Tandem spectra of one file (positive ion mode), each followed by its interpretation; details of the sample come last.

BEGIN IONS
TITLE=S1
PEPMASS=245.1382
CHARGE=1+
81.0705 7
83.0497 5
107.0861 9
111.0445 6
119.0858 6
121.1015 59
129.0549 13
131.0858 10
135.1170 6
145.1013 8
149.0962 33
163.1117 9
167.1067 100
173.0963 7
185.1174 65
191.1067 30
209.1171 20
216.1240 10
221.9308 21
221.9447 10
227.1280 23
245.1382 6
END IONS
C12H21O5+; most likely C12H20O5 as [M+H]+. No structure assigned. Estimated probability 0.89. RT = 9.3 min.
Possible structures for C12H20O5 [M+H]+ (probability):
  0.11 6-[5-(carboxymethyl)oxolan-2-yl]hexanoic acid, O=C(O)CCCCCC1CCC(CC(=O)O)O1
  0.89 none of these
Assigned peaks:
  81.0705 C6H9+
  83.0497 C5H7O+
  107.0861 C8H11+
  111.0445 C6H7O2+
  119.0858 C9H11+
  121.1015 C9H13+
  129.0549 C6H9O3+
  131.0858 C10H11+
  135.1170 C10H15+
  145.1013 C11H13+
  149.0962 C10H13O+
  163.1117 C11H15O+
  167.1067 C10H15O2+
  173.0963 C12H13O+
  185.1174 C10H17O3+
  191.1067 C12H15O2+
  209.1171 C12H17O3+
  227.1280 C12H19O4+
  245.1382 C12H21O5+ (precursor)

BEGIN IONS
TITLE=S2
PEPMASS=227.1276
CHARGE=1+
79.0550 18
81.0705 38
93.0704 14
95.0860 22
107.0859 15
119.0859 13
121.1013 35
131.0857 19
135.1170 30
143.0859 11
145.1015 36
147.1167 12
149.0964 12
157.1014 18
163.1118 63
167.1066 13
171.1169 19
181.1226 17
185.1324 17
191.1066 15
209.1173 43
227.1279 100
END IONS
Composition C12H19O4+; not identified further. Estimated probability 0.99. May be an in-source fragment of S1. RT = 9.3 min.
Assigned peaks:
  79.0550 C6H7+
  81.0705 C6H9+
  93.0704 C7H9+
  95.0860 C7H11+
  107.0859 C8H11+
  119.0859 C9H11+
  121.1013 C9H13+
  131.0857 C10H11+
  135.1170 C10H15+
  143.0859 C11H11+
  145.1015 C11H13+
  147.1167 C11H15+
  149.0964 C10H13O+
  163.1118 C11H15O+
  167.1066 C10H15O2+
  181.1226 C11H17O2+
  191.1066 C12H15O2+
  209.1173 C12H17O3+
  227.1279 C12H19O4+ (precursor)

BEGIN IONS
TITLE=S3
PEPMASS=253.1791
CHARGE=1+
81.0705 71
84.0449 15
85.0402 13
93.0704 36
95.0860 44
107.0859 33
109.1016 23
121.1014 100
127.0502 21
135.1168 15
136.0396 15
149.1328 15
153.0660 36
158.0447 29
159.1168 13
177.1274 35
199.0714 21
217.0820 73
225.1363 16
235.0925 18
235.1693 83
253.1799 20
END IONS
Composition C15H25O3+; not identified further. Estimated probability 0.99. RT = 9.3 min.
Assigned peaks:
  81.0705 C6H9+
  93.0704 C7H9+
  95.0860 C7H11+
  107.0859 C8H11+
  109.1016 C8H13+
  121.1014 C9H13+
  135.1168 C10H15+
  149.1328 C11H17+
  159.1168 C12H15+
  177.1274 C12H17O+
  235.1693 C15H23O2+
  253.1799 C15H25O3+ (precursor)

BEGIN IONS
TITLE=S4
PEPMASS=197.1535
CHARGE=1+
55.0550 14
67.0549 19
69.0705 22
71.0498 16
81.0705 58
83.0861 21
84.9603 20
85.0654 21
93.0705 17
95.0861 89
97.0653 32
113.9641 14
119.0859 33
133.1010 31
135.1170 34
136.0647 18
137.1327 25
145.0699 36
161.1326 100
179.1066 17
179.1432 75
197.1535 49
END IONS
Composition C12H21O2+; not identified further. Possibly formed in the source. Estimated probability 1.00. RT = 9.3 min.
Assigned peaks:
  55.0550 C4H7+
  67.0549 C5H7+
  69.0705 C5H9+
  71.0498 C4H7O+
  81.0705 C6H9+
  83.0861 C6H11+
  85.0654 C5H9O+
  93.0705 C7H9+
  95.0861 C7H11+
  97.0653 C6H9O+
  119.0859 C9H11+
  133.1010 C10H13+
  135.1170 C10H15+
  137.1327 C10H17+
  161.1326 C12H17+
  179.1432 C12H19O+
  197.1535 C12H21O2+ (precursor)

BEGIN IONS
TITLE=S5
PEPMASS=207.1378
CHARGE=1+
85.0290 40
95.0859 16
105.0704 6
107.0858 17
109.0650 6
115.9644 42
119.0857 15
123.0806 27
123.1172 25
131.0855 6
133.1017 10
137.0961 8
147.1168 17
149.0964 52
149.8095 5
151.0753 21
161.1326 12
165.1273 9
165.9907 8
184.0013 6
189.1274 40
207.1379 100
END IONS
Composition C13H19O2+; not identified further. Estimated probability 1.00. RT = 9.3 min.
Assigned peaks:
  85.0290 C4H5O2+
  95.0859 C7H11+
  105.0704 C8H9+
  107.0858 C8H11+
  109.0650 C7H9O+
  119.0857 C9H11+
  123.0806 C8H11O+
  123.1172 C9H15+
  131.0855 C10H11+
  133.1017 C10H13+
  137.0961 C9H13O+
  147.1168 C11H15+
  149.0964 C10H13O+
  151.0753 C9H11O2+
  161.1326 C12H17+
  165.1273 C11H17O+
  189.1274 C13H17O+
  207.1379 C13H19O2+ (precursor)

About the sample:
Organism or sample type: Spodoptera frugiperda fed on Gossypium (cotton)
Instrument: Q Exactive
Preparation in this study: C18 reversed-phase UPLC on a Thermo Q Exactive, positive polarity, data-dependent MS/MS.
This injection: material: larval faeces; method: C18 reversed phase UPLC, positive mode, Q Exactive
Title: Massive Cotton pos gutcontent faeces
